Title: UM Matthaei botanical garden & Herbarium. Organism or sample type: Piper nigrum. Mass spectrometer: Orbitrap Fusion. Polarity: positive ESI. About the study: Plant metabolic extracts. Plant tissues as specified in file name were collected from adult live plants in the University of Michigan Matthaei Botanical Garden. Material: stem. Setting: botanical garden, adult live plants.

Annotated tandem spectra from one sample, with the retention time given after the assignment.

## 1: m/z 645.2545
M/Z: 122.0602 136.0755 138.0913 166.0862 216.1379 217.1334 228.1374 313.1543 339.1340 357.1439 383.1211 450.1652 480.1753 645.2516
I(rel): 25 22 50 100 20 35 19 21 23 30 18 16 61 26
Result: The ion is C34H37N4O9+. Another ion of the same compound would help confirm this. It comes off at 4.64 min.
Peak assignments: 645.2516 C34H37N4O9+ (precursor); 480.1753 C25H26N3O7+; 450.1652 C24H24N3O6+; 383.1211 C15H19N4O8+; 357.1439 C19H21N2O5+; 339.1340 C19H19N2O4+; 313.1543 C18H21N2O3+; 217.1334 C13H17N2O+; 216.1379 C14H18NO+; 166.0862 C9H12NO2+; 138.0913 C8H12NO+; 136.0755 C8H10NO+; 122.0602 C7H8NO+

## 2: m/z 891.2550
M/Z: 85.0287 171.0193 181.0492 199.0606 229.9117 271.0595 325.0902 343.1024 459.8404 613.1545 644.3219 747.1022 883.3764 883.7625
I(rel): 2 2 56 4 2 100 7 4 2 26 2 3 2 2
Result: The ion is C41H47O22+. Class: Tannins. It comes off at 4.80 min.
Peak assignments: 613.1545 C30H29O14+; 271.0595 C15H11O5+; 181.0492 C9H9O4+

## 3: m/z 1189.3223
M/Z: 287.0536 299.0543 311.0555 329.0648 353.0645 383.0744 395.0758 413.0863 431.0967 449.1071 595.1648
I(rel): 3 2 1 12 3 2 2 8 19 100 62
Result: The ion is C54H61O30+. It comes off at 4.11 min.
Peak assignments: 449.1071 C21H21O11+; 431.0967 C21H19O10+; 413.0863 C21H17O9+; 329.0648 C17H13O7+

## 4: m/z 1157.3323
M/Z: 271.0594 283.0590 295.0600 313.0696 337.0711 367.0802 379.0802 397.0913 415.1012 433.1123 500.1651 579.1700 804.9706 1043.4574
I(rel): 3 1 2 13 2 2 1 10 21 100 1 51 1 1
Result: The ion is C54H61O28+. Class: Flavonoids. It comes off at 4.27 min.
Peak assignments: 433.1123 C21H21O10+; 415.1012 C21H19O9+; 397.0913 C21H17O8+; 313.0696 C17H13O6+

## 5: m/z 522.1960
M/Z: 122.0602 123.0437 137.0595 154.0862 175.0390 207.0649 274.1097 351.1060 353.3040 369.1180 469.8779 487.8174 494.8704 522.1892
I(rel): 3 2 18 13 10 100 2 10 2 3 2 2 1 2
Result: Ion C25H32NO11+, likely [M+H]+ of C25H31NO11; structure open. It comes off at 4.04 min.
Peak assignments: 351.1060 C17H19O8+; 207.0649 C11H11O4+; 175.0390 C10H7O3+; 154.0862 C8H12NO2+; 137.0595 C8H9O2+
Ranked candidates for C25H31NO11 [M+H]+: COc1cc(C=CC(=O)OCC2OC(Oc3cc(CCN)ccc3O)C(O)C(O)C2O)cc(OC)c1O (in silico): 0.13; none of these: 0.87

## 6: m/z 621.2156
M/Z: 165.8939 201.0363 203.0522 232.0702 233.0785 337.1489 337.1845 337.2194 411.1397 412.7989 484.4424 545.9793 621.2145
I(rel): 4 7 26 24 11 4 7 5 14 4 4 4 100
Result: Ion C28H38NaO14+, likely [M+Na]+ of C28H38O14; structure open. It comes off at 4.21 min.
Peak assignments: 621.2145 C28H38NaO14+ (precursor); 411.1397 C21H24NaO7+; 337.1845 C15H29O8+; 233.0785 C11H14NaO4+; 232.0702 C11H13NaO4+•; 203.0522 C6H12NaO6+; 201.0363 C6H10NaO6+
Ranked candidates for C28H38O14 [M+Na]+: COc1cc(C(OC2OC(CO)C(O)C(O)C2O)C(CO)Oc2c(OC)cc(C=CCO)cc2OC)cc(OC)c1O: 0.49; COc1cc(C(O)C(COC2OC(CO)C(O)C(O)C2O)Oc2c(OC)cc(CC=CO)cc2OC)cc(OC)c1O: 0.10; COc1cc(C(O)C(COC2C(O)OC(CO)C(O)C2O)Oc2c(OC)cc(C=CCO)cc2OC)cc(OC)c1O: 0.04; none of these: 0.37

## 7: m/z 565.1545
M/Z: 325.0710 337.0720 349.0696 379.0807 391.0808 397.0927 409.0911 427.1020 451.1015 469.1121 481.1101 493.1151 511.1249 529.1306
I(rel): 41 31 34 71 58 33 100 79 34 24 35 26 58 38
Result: Level 2: Isoschaftoside | C26H28O14 | [M+H]+ | O=c1cc(-c2ccc(O)cc2)oc2c(C3OC(CO)C(O)C(O)C3O)c(O)c(C3OCC(O)C(O)C3O)c(O)c12 Could also be Schaftoside (O=c1cc(-c2ccc(O)cc2)oc2c(C3OCC(O)C(O)C3O)c(O)c(C3OC(CO)C(O)C(O)C3O)c(O)c12). Compound class: Phenylpropanoids and polyketides / Flavonoids. It comes off at 4.02 min.
Peak assignments: 511.1249 C26H23O11+ (loss of 3 H2O); 493.1151 C26H21O10+ (loss of H8O4); 469.1121 C24H21O10+ (loss of C2H8O4); 451.1015 C24H19O9+; 427.1020 C22H19O9+; 397.0927 C21H17O8+; 337.0720 C19H13O6+; 325.0710 C18H13O6+

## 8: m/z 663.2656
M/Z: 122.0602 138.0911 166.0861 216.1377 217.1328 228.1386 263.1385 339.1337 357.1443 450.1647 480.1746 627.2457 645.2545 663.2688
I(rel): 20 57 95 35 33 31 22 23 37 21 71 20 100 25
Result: Ion C34H39N4O10+, likely [M+H]+ of C34H38N4O10; structure open. Class: Tetrapyrroles and derivatives. It comes off at 4.65 min.
Peak assignments: 663.2688 C34H39N4O10+ (precursor); 645.2545 C34H37N4O9+ (loss of H2O); 627.2457 C34H35N4O8+ (loss of 2 H2O); 450.1647 C24H24N3O6+; 357.1443 C19H21N2O5+; 339.1337 C19H19N2O4+; 263.1385 C14H19N2O3+; 228.1386 C15H18NO+; 217.1328 C13H17N2O+; 216.1377 C14H18NO+; 166.0861 C9H12NO2+; 138.0911 C8H12NO+; 122.0602 C7H8NO+

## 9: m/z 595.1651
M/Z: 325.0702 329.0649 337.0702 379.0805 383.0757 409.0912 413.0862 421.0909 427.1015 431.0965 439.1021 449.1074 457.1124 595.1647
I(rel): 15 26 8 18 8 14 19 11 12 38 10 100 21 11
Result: The ion is C27H31O15+. It comes off at 3.82 min.
Peak assignments: 595.1647 C27H31O15+ (precursor); 457.1124 C23H21O10+; 449.1074 C21H21O11+; 431.0965 C21H19O10+; 427.1015 C22H19O9+; 413.0862 C21H17O9+; 383.0757 C20H15O8+; 337.0702 C19H13O6+; 329.0649 C17H13O7+; 325.0702 C18H13O6+

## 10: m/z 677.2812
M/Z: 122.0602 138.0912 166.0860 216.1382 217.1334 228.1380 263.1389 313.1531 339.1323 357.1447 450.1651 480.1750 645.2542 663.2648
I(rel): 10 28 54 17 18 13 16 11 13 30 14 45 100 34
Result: Ion C35H41N4O10+, likely [M+H]+ of C35H40N4O10; structure open. Class: Tetrapyrroles and derivatives. It comes off at 4.65 min.
Peak assignments: 663.2648 C34H39N4O10+ (loss of CH2); 645.2542 C34H37N4O9+ (loss of CH4O); 450.1651 C24H24N3O6+; 357.1447 C19H21N2O5+; 339.1323 C16H21NO7+•; 313.1531 C15H23NO6+•; 263.1389 C14H19N2O3+; 228.1380 C15H18NO+; 217.1334 C13H17N2O+; 216.1382 C14H18NO+; 166.0860 C9H12NO2+; 138.0912 C8H12NO+; 122.0602 C7H8NO+

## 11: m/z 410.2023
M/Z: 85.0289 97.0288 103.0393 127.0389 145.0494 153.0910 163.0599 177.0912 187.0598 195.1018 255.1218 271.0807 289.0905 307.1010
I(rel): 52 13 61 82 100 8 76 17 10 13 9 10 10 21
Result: Ion C17H32NO10+, likely [M+NH4]+ of C17H28O10; structure open. Class: Saccharolipids. It comes off at 4.42 min.
Peak assignments: 307.1010 C12H19O9+; 195.1018 C11H15O3+; 187.0598 C8H11O5+; 177.0912 C11H13O2+; 163.0599 C6H11O5+; 153.0910 C9H13O2+; 145.0494 C6H9O4+; 127.0389 C6H7O3+; 103.0393 C4H7O3+; 97.0288 C5H5O2+; 85.0289 C4H5O2+
Ranked candidates for C17H28O10 [M+NH4]+: C=C(C)CCOC1OC(COC(=O)CC(C)(O)CC(=O)O)C(O)C(O)C1O (in silico): 0.17; none of these: 0.83

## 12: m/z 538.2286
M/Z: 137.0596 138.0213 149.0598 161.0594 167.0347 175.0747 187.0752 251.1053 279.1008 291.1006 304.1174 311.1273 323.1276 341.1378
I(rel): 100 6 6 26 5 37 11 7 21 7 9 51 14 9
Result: C26H32O11, [M+NH4]+: Dehydrodiconiferyl alcohol 4-O-beta-D-glucopyranoside or an isomer (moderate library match). COc1cc(C2Oc3c(OC)cc(C=CCO)cc3C2CO)ccc1OC1OC(CO)C(O)C(O)C1O. Compound class: Phenylpropanoids and polyketides / 2-arylbenzofuran flavonoids. It comes off at 4.42 min.
Peak assignments: 341.1378 C20H21O5+; 311.1273 C19H19O4+; 291.1006 C19H15O3+; 279.1008 C18H15O3+; 187.0752 C12H11O2+; 175.0747 C11H11O2+; 161.0594 C10H9O2+; 149.0598 C9H9O2+; 137.0596 C8H9O2+

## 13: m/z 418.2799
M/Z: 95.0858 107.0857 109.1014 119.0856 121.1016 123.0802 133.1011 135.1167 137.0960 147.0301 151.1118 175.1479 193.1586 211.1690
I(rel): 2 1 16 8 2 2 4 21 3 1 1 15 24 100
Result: The ion is C21H40NO7+. It comes off at 4.80 min.
Peak assignments: 211.1690 C13H23O2+; 193.1586 C13H21O+; 175.1479 C13H19+; 135.1167 C10H15+; 119.0856 C9H11+; 109.1014 C8H13+

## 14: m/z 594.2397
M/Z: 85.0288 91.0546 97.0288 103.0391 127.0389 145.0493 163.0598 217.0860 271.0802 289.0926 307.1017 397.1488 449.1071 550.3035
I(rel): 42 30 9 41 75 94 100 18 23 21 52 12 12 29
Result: Ion C25H40NO15+, likely [M+NH4]+ of C25H36O15; structure open. Class: Saccharolipids. It comes off at 4.15 min.
Peak assignments: 397.1488 C19H25O9+; 307.1017 C12H19O9+; 289.0926 C12H17O8+; 271.0802 C12H15O7+; 217.0860 C13H13O3+; 163.0598 C6H11O5+; 145.0493 C6H9O4+; 127.0389 C6H7O3+; 103.0391 C4H7O3+; 97.0288 C5H5O2+; 91.0546 C7H7+; 85.0288 C4H5O2+

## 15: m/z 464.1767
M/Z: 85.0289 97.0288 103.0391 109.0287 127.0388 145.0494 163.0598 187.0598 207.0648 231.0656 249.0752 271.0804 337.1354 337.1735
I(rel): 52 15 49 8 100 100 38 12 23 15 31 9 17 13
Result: Ion C19H30NO12+, likely [M+NH4]+ of C19H26O12; structure open. It comes off at 3.59 min.
Peak assignments: 271.0804 C12H15O7+; 249.0752 C13H13O5+; 231.0656 C13H11O4+; 207.0648 C11H11O4+; 187.0598 C8H11O5+; 163.0598 C6H11O5+; 145.0494 C6H9O4+; 127.0388 C6H7O3+; 109.0287 C6H5O2+; 103.0391 C4H7O3+; 97.0288 C5H5O2+; 85.0289 C4H5O2+
Ranked candidates for C19H26O12 [M+NH4]+: COc1cc(OC2OC(COC(=O)CC(C)(O)CC(=O)O)C(O)C(O)C2O)ccc1O: 0.14; none of these: 0.86

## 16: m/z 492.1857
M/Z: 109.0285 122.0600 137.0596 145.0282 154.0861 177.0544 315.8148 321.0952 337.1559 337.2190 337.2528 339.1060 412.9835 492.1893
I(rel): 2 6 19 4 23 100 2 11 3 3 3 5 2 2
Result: Ion C24H30NO10+, likely [M+H]+ of C24H29NO10; structure open. It comes off at 4.05 min.
Peak assignments: 492.1893 C24H30NO10+ (precursor); 339.1060 C16H19O8+; 177.0544 C10H9O3+; 154.0861 C8H12NO2+; 145.0282 C9H5O2+; 137.0596 C8H9O2+; 122.0600 C7H8NO+

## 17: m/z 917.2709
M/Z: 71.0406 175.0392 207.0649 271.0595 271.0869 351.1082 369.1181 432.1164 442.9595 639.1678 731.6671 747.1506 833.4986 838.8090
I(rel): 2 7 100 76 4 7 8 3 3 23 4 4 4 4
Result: The ion is C43H49O22+. It comes off at 4.79 min.
Peak assignments: 369.1181 C17H21O9+; 351.1082 C17H19O8+; 271.0595 C15H11O5+; 207.0649 C11H11O4+; 175.0392 C10H7O3+

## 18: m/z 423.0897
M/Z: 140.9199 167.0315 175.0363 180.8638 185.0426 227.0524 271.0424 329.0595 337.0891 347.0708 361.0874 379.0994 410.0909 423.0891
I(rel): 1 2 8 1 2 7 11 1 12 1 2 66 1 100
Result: Ion C17H20NaO11+, likely [M+Na]+ of C17H20O11; structure open. Class: Organooxygen compounds. It comes off at 4.73 min.
Peak assignments: 423.0891 C17H20NaO11+ (precursor); 379.0994 C16H20NaO9+ (loss of CO2); 337.0891 C14H18NaO8+ (loss of C3H2O3); 271.0424 C9H12NaO8+; 227.0524 C8H12NaO6+; 175.0363 C8H8NaO3+
Ranked candidates for C17H20O11 [M+Na]+: COC(=O)c1ccccc1OC1OC(COC(=O)CC(=O)O)C(O)C(O)C1O (in silico): 0.21; none of these: 0.79

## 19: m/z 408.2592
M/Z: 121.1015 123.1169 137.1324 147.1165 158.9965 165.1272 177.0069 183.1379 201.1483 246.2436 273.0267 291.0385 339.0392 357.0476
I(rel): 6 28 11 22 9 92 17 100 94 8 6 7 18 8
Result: Ion C19H38NO8+, likely [M+NH4]+ of C19H34O8; structure open. It comes off at 4.50 min.
Peak assignments: 246.2436 C14H32NO2+; 201.1483 C11H21O3+; 183.1379 C11H19O2+; 165.1272 C11H17O+; 147.1165 C11H15+; 137.1324 C10H17+; 123.1169 C9H15+; 121.1015 C9H13+

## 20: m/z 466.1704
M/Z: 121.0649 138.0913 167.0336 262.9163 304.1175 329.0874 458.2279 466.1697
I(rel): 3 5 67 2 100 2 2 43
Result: Ion C22H28NO10+, likely [M+H]+ of C22H27NO10; structure open. It comes off at 4.66 min.
Peak assignments: 466.1697 C22H28NO10+ (precursor); 304.1175 C16H18NO5+; 167.0336 C8H7O4+; 138.0913 C8H12NO+
Ranked candidates for C22H27NO10 [M+H]+: COc1cc(C(=O)NCCc2ccc(O)cc2)cc(O)c1OC1OC(CO)C(O)C(O)C1O (in silico): 0.06; COc1cc(C(=O)NCCc2ccc(O)cc2)cc(OC2OC(CO)C(O)C(O)C2O)c1O (in silico): 0.06; none of these: 0.88

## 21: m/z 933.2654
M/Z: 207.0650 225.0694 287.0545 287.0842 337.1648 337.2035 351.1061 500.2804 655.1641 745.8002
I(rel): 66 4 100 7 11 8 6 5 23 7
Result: The ion is C43H49O23+. Class: Flavonoids. It comes off at 4.72 min.
Peak assignments: 655.1641 C32H31O15+; 351.1061 C17H19O8+; 337.1648 C18H25O6+; 287.0545 C15H11O6+; 207.0650 C11H11O4+

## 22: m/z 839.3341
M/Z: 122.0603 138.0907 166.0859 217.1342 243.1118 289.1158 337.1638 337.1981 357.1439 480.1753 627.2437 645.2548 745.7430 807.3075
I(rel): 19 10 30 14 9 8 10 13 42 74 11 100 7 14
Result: Ion C41H51N4O15+, likely [M+H]+ of C41H50N4O15; structure open. Class: Tetrapyrroles and derivatives. It comes off at 4.19 min.
Peak assignments: 807.3075 C40H47N4O14+ (loss of CH4O); 480.1753 C25H26N3O7+; 357.1439 C19H21N2O5+; 337.1981 C14H29N2O7+; 337.1638 C18H25O6+; 243.1118 C14H15N2O2+; 217.1342 C13H17N2O+; 166.0859 C9H12NO2+; 138.0907 C8H12NO+; 122.0603 C7H8NO+
Ranked candidates for C41H50N4O15 [M+H]+: Ep-PxB-2, COC(=O)C1C(=O)c2c([nH]c(Cc3[nH]c(C=O)c(C)c3CCOC3OC(CO)C(O)C(O)C3O)c2C)C1c1[nH]c(C=C2NC(=O)C(C(O)CO)=C2C)c(C)c1CCC(=O)O: 0.11; none of these: 0.89

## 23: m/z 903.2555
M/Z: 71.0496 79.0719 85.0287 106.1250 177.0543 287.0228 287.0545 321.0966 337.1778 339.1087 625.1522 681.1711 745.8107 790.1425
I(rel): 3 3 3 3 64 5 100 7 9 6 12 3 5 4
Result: Ion C42H47O22+, likely [M+H]+ of C42H46O22; structure open. Class: Flavonoids. It comes off at 4.81 min.
Peak assignments: 339.1087 C16H19O8+; 321.0966 C16H17O7+; 287.0545 C15H11O6+; 177.0543 C10H9O3+
Ranked candidates for C42H46O22 [M+H]+: COc1cc(C=CC(=O)OCC2OC(Oc3cc(O)c4c(=O)c(OC5OCC(O)C(O)C5OC5OC(C)C(O)C(O)C5O)c(-c5ccc(O)cc5)oc4c3)C(O)C(O)C2O)ccc1O (in silico): 0.15; none of these: 0.85

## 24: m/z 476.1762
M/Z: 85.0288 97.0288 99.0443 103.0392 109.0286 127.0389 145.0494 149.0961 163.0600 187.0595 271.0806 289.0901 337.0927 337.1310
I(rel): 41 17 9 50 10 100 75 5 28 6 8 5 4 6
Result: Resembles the [M+NH4]+ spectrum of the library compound (COC(=O)c1ccccc1OC1OC(CO)C(O)C(O)C1OC1OC(C)C(O)C(O)C1O, m/z 478.1919); the precursor differs by -H2. Likely C20H26O12, observed as [M+NH4]+. The scaffold is a hypothesis. It comes off at 4.75 min.
Peak assignments: 271.0806 C12H15O7+; 163.0600 C6H11O5+; 145.0494 C6H9O4+; 127.0389 C6H7O3+; 109.0286 C6H5O2+; 103.0392 C4H7O3+; 97.0288 C5H5O2+; 85.0288 C4H5O2+

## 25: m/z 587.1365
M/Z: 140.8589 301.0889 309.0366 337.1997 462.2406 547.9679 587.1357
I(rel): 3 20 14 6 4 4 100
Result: The ion is C26H28NaO14+. It comes off at 4.64 min.
Peak assignments: 587.1357 C26H28NaO14+ (precursor); 309.0366 C15H10NaO6+; 301.0889 C11H18NaO8+

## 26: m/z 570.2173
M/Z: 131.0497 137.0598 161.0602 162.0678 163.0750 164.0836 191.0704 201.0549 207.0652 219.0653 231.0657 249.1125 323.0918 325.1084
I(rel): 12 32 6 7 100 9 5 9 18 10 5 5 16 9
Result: Ion C26H36NO13+, likely [M+NH4]+ of C26H32O13; structure open. It comes off at 4.12 min.
Peak assignments: 249.1125 C14H17O4+; 231.0657 C13H11O4+; 219.0653 C12H11O4+; 207.0652 C11H11O4+; 201.0549 C12H9O3+; 191.0704 C11H11O3+; 163.0750 C10H11O2+; 161.0602 C10H9O2+; 137.0598 C8H9O2+; 131.0497 C9H7O+

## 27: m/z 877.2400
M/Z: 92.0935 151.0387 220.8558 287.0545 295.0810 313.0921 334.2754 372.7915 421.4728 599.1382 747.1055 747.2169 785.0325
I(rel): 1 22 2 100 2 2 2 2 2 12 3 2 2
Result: The ion is C40H45O22+. It comes off at 4.78 min.
Peak assignments: 599.1382 C29H27O14+; 287.0545 C15H11O6+; 151.0387 C8H7O3+

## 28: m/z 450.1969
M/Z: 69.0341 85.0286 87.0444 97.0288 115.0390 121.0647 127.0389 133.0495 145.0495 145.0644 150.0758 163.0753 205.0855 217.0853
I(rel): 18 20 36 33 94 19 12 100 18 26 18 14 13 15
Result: [M+NH4]+ of C19H28O11: osmanthuside H, OCC1(O)COC(OCC2OC(OCCc3ccc(O)cc3)C(O)C(O)C2O)C1O, or an isomer much like it. It comes off at 3.42 min.
Peak assignments: 217.0853 C13H13O3+; 205.0855 C12H13O3+; 163.0753 C10H11O2+; 150.0758 C5H12NO4+; 145.0644 C10H9O+; 145.0495 C6H9O4+; 133.0495 C5H9O4+; 127.0389 C6H7O3+; 121.0647 C8H9O+; 115.0390 C5H7O3+; 97.0288 C5H5O2+; 87.0444 C4H7O2+; 85.0286 C4H5O2+; 69.0341 C4H5O+

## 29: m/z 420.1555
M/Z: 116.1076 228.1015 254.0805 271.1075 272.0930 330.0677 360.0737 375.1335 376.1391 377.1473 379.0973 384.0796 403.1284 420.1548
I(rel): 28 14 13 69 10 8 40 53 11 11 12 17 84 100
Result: Ion formula probably C23H22N3O5+. It comes off at 4.52 min.
Peak assignments: 420.1548 C23H22N3O5+ (precursor); 403.1284 C23H19N2O5+ (loss of NH3); 375.1335 C22H19N2O4+ (loss of CH3NO); 360.0737 C20H12N2O5+•; 272.0930 C15H14NO4+; 271.1075 C15H15N2O3+; 254.0805 C15H12NO3+; 228.1015 C14H14NO2+

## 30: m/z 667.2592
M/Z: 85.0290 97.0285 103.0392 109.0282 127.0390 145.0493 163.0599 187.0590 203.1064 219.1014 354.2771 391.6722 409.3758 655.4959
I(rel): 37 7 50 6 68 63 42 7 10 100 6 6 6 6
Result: Ion C32H43O15+, likely [M+H]+ of C32H42O15; structure open. Class: Lignan glycosides. It comes off at 4.22 min.
Peak assignments: 219.1014 C13H15O3+; 203.1064 C13H15O2+; 163.0599 C6H11O5+; 145.0493 C6H9O4+; 127.0390 C6H7O3+; 109.0282 C6H5O2+; 103.0392 C4H7O3+; 97.0285 C5H5O2+; 85.0290 C4H5O2+
Ranked candidates for C32H42O15 [M+H]+: COc1cc(C2c3cc(O)c(OC)cc3CC(CO)C2COC2OC(COC(=O)CC(C)(O)CC(=O)O)C(O)C(O)C2O)ccc1O (in silico): 0.14; COc1cc(C2OCC(Cc3ccc(OC4OC(COC(=O)CC(C)(O)CC(=O)O)C(O)C(O)C4O)c(OC)c3)C2CO)ccc1O (in silico): 0.04; none of these: 0.82

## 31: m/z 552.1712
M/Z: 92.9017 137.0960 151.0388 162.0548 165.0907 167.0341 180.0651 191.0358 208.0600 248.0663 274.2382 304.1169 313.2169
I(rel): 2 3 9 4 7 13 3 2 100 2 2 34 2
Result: Ion formula probably C25H30NO13+. It comes off at 4.79 min.
Peak assignments: 304.1169 C16H18NO5+; 208.0600 C10H10NO4+; 167.0341 C8H7O4+; 165.0907 C10H13O2+; 151.0388 C8H7O3+

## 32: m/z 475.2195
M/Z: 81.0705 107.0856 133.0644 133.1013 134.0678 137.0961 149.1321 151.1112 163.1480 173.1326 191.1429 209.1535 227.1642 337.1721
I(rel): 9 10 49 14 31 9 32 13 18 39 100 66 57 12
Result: Ion C22H35O11+, likely [M+H]+ of C22H34O11; structure open. It comes off at 4.36 min.
Peak assignments: 227.1642 C13H23O3+; 209.1535 C13H21O2+; 191.1429 C13H19O+; 173.1326 C13H17+; 163.1480 C12H19+; 151.1112 C10H15O+; 149.1321 C11H17+; 137.0961 C9H13O+; 133.1013 C10H13+; 133.0644 C9H9O+; 107.0856 C8H11+; 81.0705 C6H9+
